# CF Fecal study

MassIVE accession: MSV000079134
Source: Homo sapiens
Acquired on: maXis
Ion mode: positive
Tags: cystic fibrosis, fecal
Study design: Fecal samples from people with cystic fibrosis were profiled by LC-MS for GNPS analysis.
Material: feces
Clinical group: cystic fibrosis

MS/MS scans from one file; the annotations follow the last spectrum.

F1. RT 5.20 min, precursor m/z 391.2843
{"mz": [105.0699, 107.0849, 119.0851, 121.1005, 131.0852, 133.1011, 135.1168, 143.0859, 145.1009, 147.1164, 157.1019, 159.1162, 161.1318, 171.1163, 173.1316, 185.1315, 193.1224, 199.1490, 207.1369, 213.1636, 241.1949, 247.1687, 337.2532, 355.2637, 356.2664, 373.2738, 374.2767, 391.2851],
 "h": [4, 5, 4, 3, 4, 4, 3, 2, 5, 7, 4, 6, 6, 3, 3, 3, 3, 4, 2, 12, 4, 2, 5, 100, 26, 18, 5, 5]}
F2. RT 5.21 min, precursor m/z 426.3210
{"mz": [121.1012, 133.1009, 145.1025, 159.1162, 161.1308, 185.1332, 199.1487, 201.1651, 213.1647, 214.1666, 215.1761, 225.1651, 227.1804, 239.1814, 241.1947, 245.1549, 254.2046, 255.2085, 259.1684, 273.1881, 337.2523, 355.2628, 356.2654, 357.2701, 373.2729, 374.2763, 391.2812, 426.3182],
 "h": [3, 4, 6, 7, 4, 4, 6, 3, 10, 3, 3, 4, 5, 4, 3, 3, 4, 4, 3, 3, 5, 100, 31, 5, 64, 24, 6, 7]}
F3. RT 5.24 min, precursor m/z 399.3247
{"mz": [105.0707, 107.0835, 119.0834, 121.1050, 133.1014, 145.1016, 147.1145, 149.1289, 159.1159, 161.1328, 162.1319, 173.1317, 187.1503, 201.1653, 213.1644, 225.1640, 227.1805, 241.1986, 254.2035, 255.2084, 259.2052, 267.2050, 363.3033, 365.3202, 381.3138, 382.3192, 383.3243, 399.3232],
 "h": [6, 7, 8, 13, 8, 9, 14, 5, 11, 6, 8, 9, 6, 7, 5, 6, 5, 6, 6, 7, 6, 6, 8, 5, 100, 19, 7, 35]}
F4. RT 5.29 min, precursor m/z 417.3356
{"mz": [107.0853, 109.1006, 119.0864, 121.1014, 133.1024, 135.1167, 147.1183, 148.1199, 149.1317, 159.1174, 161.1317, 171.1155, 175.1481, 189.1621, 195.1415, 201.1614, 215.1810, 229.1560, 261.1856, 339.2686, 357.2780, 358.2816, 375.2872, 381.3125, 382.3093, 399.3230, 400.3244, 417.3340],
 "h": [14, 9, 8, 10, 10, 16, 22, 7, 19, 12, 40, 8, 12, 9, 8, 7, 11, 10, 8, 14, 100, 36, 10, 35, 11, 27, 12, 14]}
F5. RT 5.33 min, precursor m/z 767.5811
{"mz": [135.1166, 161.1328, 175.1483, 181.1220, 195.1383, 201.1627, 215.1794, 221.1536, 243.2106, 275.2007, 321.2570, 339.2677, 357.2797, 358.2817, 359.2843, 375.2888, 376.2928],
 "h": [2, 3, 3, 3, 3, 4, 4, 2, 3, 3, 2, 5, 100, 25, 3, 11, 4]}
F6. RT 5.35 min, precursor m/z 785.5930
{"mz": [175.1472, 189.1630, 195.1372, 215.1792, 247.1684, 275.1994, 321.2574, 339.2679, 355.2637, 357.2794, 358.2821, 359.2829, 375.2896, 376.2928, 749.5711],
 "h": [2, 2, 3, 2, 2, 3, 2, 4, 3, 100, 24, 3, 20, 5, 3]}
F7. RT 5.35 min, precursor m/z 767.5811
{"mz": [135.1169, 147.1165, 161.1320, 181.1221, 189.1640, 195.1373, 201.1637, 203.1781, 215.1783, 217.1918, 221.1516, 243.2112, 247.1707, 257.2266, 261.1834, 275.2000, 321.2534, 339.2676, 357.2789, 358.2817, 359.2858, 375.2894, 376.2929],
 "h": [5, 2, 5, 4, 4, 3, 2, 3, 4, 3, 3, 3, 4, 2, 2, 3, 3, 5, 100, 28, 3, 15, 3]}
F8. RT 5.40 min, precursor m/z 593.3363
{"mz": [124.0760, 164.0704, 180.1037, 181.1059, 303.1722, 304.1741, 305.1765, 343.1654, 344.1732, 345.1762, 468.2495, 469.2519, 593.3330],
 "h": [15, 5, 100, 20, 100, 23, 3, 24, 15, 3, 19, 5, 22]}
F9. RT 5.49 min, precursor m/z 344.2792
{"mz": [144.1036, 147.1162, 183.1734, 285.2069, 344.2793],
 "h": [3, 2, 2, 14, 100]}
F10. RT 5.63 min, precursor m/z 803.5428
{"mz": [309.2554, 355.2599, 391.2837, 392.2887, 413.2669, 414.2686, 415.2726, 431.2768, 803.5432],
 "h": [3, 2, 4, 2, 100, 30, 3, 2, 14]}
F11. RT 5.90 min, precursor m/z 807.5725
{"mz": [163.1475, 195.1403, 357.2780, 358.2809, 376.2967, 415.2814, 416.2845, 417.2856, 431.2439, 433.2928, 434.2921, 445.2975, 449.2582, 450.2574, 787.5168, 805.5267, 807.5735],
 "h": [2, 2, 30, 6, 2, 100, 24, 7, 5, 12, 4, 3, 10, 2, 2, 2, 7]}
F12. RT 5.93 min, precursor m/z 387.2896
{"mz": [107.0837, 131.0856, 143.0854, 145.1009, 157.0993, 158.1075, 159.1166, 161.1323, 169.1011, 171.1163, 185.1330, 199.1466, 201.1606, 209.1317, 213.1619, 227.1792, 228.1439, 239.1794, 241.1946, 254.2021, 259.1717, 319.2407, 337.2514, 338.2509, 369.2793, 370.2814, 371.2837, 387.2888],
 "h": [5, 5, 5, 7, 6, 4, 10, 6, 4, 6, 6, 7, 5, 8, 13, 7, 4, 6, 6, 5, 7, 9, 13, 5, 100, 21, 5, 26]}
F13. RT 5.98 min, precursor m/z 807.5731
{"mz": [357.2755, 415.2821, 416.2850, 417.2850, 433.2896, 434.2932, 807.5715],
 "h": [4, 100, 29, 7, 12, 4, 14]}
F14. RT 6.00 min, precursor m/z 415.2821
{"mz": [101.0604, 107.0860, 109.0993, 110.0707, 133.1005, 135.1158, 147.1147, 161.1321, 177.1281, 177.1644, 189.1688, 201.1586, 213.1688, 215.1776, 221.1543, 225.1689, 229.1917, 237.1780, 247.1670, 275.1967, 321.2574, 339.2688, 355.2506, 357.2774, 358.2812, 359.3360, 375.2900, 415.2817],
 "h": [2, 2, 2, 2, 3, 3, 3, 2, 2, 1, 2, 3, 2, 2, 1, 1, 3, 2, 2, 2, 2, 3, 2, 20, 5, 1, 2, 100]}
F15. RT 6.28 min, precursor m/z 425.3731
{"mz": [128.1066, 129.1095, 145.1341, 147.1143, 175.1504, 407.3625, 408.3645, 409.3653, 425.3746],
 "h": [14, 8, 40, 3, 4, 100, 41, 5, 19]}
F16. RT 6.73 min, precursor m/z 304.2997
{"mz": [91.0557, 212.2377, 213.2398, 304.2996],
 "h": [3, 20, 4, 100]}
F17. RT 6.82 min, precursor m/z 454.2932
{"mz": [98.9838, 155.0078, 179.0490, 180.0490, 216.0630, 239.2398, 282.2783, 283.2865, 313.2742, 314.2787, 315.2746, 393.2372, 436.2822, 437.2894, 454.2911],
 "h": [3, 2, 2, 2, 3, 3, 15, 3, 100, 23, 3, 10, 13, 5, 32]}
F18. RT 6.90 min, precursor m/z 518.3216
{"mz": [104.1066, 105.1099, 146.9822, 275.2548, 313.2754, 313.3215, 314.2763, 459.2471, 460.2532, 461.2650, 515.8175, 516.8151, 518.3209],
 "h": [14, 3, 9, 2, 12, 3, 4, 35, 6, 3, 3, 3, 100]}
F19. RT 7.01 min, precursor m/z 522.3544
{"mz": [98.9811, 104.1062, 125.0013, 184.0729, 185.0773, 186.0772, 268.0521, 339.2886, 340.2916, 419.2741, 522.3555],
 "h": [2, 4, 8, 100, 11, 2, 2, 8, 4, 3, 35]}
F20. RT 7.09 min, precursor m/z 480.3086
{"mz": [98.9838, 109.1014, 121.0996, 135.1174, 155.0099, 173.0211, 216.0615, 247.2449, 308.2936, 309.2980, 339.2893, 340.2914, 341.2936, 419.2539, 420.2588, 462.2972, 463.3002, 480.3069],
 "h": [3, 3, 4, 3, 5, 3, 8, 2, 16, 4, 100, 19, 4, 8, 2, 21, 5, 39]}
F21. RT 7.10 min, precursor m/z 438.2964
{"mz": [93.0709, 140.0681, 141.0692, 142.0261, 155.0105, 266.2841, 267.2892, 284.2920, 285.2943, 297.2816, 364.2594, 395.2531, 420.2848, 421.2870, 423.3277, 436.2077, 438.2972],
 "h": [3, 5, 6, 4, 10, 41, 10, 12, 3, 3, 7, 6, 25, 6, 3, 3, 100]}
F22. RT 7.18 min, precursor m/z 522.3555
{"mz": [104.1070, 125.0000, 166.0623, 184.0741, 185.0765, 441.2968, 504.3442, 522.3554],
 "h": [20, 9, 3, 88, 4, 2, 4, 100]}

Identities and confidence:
F1 (391.2843): The ion is C24H39O4+. Class: Steroids and steroid derivatives.
Peaks: m/z 105.0699 C8H9+; m/z 107.0849 C8H11+; m/z 119.0851 C9H11+; m/z 145.1009 C11H13+; m/z 147.1164 C11H15+; m/z 157.1019 C12H13+; m/z 159.1162 C12H15+; m/z 161.1318 C12H17+; m/z 199.1490 C15H19+; m/z 213.1636 C16H21+; m/z 337.2532 C24H33O+ loss of 3 H2O; m/z 355.2637 C24H35O2+ loss of 2 H2O; m/z 373.2738 C24H37O3+ loss of H2O; m/z 391.2851 C24H39O4+ (precursor)
F2 (426.3210): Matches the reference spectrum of cholic acid. Formula C24H40O5, ion [M+NH4]+, structure CC(CCC(=O)O)C1CCC2C3C(O)CC4CC(O)CCC4(C)C3CC(O)C12C.
Peaks: m/z 121.1012 C9H13+; m/z 133.1009 C10H13+; m/z 159.1162 C12H15+; m/z 185.1332 C14H17+; m/z 199.1487 C15H19+; m/z 213.1647 C16H21+; m/z 227.1804 C17H23+; m/z 337.2523 C24H33O+ loss of H11NO4; m/z 355.2628 C24H35O2+ loss of H9NO3; m/z 373.2729 C24H37O3+ loss of 2 H2O + NH3; m/z 426.3182 C24H44NO5+ (precursor)
F3 (399.3247): The ion is C27H43O2+. Class: Steroids and steroid derivatives. Confidence 0.99.
Peaks: m/z 105.0707 C8H9+; m/z 133.1014 C10H13+; m/z 145.1016 C11H13+; m/z 159.1159 C12H15+; m/z 161.1328 C12H17+; m/z 173.1317 C13H17+; m/z 213.1644 C16H21+; m/z 225.1640 C17H21+; m/z 227.1805 C17H23+; m/z 259.2052 C18H27O+; m/z 363.3033 C27H39+ loss of 2 H2O; m/z 381.3138 C27H41O+ loss of H2O; m/z 399.3232 C27H43O2+ (precursor)
Possible structures (probability): Calcitriol, C=C1C(=CC=C2CCCC3(C)C2CCC3C(C)CCCC(C)(C)O)CC(O)CC1O as [M+H-H2O]+ (0.20); Secalciferol, C=C1CCC(O)CC1=CC=C1CCCC2(C)C1CCC2C(C)CCC(O)C(C)(C)O as [M+H-H2O]+ (0.10); C=C1C(=CC=C2C=CCC3(C)C2CCC3C(C)CCCC(C)(C)O)CCCC1O as [M+H]+ (0.05); Tacalcitol, C=C1C(=CC=C2CCCC3(C)C2CCC3C(C)CCC(O)C(C)C)CC(O)CC1O as [M+H-H2O]+ (0.04); not listed (0.61)
F4 (417.3356): The ion is C27H45O3+.
Peaks: m/z 107.0853 C8H11+; m/z 109.1006 C8H13+; m/z 119.0864 C9H11+; m/z 121.1014 C9H13+; m/z 135.1167 C10H15+; m/z 149.1317 C11H17+; m/z 159.1174 C12H15+; m/z 161.1317 C12H17+; m/z 175.1481 C13H19+; m/z 261.1856 C17H25O2+; m/z 339.2686 C24H35O+ loss of C3H10O2; m/z 357.2780 C24H37O2+ loss of C3H8O; m/z 375.2872 C24H39O3+ loss of C3H6; m/z 417.3340 C27H45O3+ (precursor)
F5 (767.5811): The ion is C48H79O7+. Class: Steroids and steroid derivatives. Confidence 1.00.
Peaks: m/z 201.1627 C15H21+; m/z 339.2677 C24H35O+; m/z 357.2797 C24H37O2+; m/z 375.2888 C24H39O3+
F6 (785.5930): The ion is C48H81O8+. Confidence 1.00.
Peaks: m/z 357.2794 C24H37O2+; m/z 375.2896 C24H39O3+
F7 (767.5811): The ion is C48H79O7+. Confidence 1.00.
Peaks: m/z 135.1169 C10H15+; m/z 161.1320 C12H17+; m/z 189.1640 C14H21+; m/z 339.2676 C24H35O+; m/z 357.2789 C24H37O2+; m/z 375.2894 C24H39O3+
F8 (593.3363): C33H45N4O6+; most likely C33H44N4O6 as [M+H]+. No structure assigned. Confidence 0.99.
Peaks: m/z 124.0760 C7H10NO+; m/z 164.0704 C9H10NO2+; m/z 303.1722 C20H21N3+•; m/z 343.1654 C19H23N2O4+; m/z 344.1732 C19H24N2O4+•; m/z 468.2495 C26H34N3O5+; m/z 593.3330 C33H45N4O6+ (precursor)
Possible structures for C33H44N4O6 [M+H]+ (probability): Urobilinogen, CCC1=C(C)C(Cc2[nH]c(Cc3[nH]c(CC4NC(=O)C(C)=C4CC)c(C)c3CCC(=O)O)c(CCC(=O)O)c2C)NC1=O (0.47); CCC1=C(C)C(Cc2[nH]c(Cc3[nH]c(CC4NC(=O)C(CC)=C4C)c(C)c3CCC(=O)O)c(CCC(=O)O)c2C)NC1=O (0.14); not listed (0.39)
F9 (344.2792): The ion is C19H38NO4+. Class: Fatty Acyls.
Peaks: m/z 147.1162 C11H15+; m/z 183.1734 C12H23O+; m/z 285.2069 C16H29O4+ loss of C3H9N; m/z 344.2793 C19H38NO4+ (precursor)
F10 (803.5428): The ion is C48H76NaO8+. Confidence 1.00.
F11 (807.5725): The ion is C48H80NaO8+.
Peaks: m/z 415.2814 C24H40NaO4+; m/z 431.2439 C25H35O6+; m/z 807.5735 C48H80NaO8+ (precursor)
F12 (387.2896): The ion is C25H39O3+. Class: Steroids and steroid derivatives.
Peaks: m/z 131.0856 C10H11+; m/z 143.0854 C11H11+; m/z 145.1009 C11H13+; m/z 159.1166 C12H15+; m/z 161.1323 C12H17+; m/z 169.1011 C13H13+; m/z 171.1163 C13H15+; m/z 185.1330 C14H17+; m/z 209.1317 C16H17+; m/z 227.1792 C17H23+; m/z 239.1794 C18H23+; m/z 241.1946 C18H25+; m/z 319.2407 C24H31+ loss of CH8O3; m/z 337.2514 C24H33O+ loss of CH6O2; m/z 369.2793 C25H37O2+ loss of H2O; m/z 387.2888 C25H39O3+ (precursor)
F13 (807.5731): The ion is C48H80NaO8+. Confidence 0.97.
Peaks: m/z 357.2755 C22H38NaO2+; m/z 807.5715 C48H80NaO8+ (precursor)
F14 (415.2821): The ion is C24H40NaO4+. Class: Steroids and steroid derivatives. Confidence 0.97.
Peaks: m/z 101.0604 C5H9O2+; m/z 107.0860 C8H11+; m/z 133.1005 C10H13+; m/z 135.1158 C10H15+; m/z 161.1321 C12H17+; m/z 177.1281 C12H17O+; m/z 177.1644 C13H21+; m/z 221.1543 C14H21O2+; m/z 247.1670 C14H24NaO2+; m/z 275.1967 C16H28NaO2+; m/z 321.2574 C24H33+ loss of H7NaO4; m/z 339.2688 C24H35O+ loss of H5NaO3; m/z 375.2900 C24H39O3+ loss of HNaO; m/z 415.2817 C24H40NaO4+ (precursor)
F15 (425.3731): C25H49N2O3+; most likely C25H48N2O3 as [M+H]+. No structure assigned. Confidence 0.97.
Peaks: m/z 128.1066 C7H14NO+; m/z 145.1341 C7H17N2O+; m/z 407.3625 C25H47N2O2+ loss of H2O; m/z 425.3746 C25H49N2O3+ (precursor)
F16 (304.2997): [M]+ of C21H38N: Benzododecinium, CCCCCCCCCCCC[N+](C)(C)Cc1ccccc1, or an isomer much like it. Confidence 0.97.
Peaks: m/z 212.2377 C14H30N+ loss of C7H8; m/z 304.2996 C21H38N+ (precursor)
Possible structures for C21H38N [M]+ (probability): Benzododecinium, CCCCCCCCCCCC[N+](C)(C)Cc1ccccc1 (0.97); not listed (0.03)
F17 (454.2932): lysophosphatidylethanolamine; LPE 16:0; C21H44NO7P; [M+H]+.
Peaks: m/z 282.2783 C18H36NO+; m/z 313.2742 C19H37O3+; m/z 436.2822 C21H43NO6P+ loss of H2O; m/z 454.2911 C21H45NO7P+ (precursor)
F18 (518.3216): [M+Na]+ of LPC 16:0, C24H50NO7P. Confidence 0.94.
Peaks: m/z 104.1066 C5H14NO+; m/z 146.9822 C2H5NaO4P+; m/z 459.2471 C21H41NaO7P+ loss of C3H9N; m/z 461.2650 C21H43NaO7P+ loss of C3H7N; m/z 518.3209 C24H50NNaO7P+ (precursor)
F19 (522.3544): lysophosphatidylcholine; LPC 18:1; C26H52NO7P; [M+H]+.
Peaks: m/z 184.0729 C5H15NO4P+; m/z 339.2886 C21H39O3+; m/z 522.3555 C26H53NO7P+ (precursor)
F20 (480.3086): LPE 18:1, C23H46NO7P, [M+H]+; lysophosphatidylethanolamine by its class-specific fragments.
Peaks: m/z 155.0099 C3H8O5P+; m/z 308.2936 C20H38NO+; m/z 339.2893 C21H39O3+; m/z 419.2539 C21H40O6P+ loss of C2H7NO; m/z 462.2972 C23H45NO6P+ loss of H2O; m/z 480.3069 C23H47NO7P+ (precursor)
F21 (438.2964): C21H45NO6P+; most likely C21H44NO6P as [M+H]+. No structure assigned. Class: Glycerophospholipids.
Peaks: m/z 141.0692 C11H9+; m/z 142.0261 C2H9NO4P+; m/z 155.0105 C3H8O5P+; m/z 266.2841 C18H36N+; m/z 364.2594 C18H39NO4P+ loss of C3H6O2; m/z 395.2531 C19H40O6P+ loss of C2H5N; m/z 420.2848 C21H43NO5P+ loss of H2O; m/z 438.2972 C21H45NO6P+ (precursor)
F22 (522.3555): [M+H]+ of LPC 18:1, C26H52NO7P (rule-based lipid annotation).
Peaks: m/z 104.1070 C5H14NO+; m/z 125.0000 C2H6O4P+; m/z 184.0741 C5H15NO4P+; m/z 504.3442 C26H51NO6P+ loss of H2O; m/z 522.3554 C26H53NO7P+ (precursor)
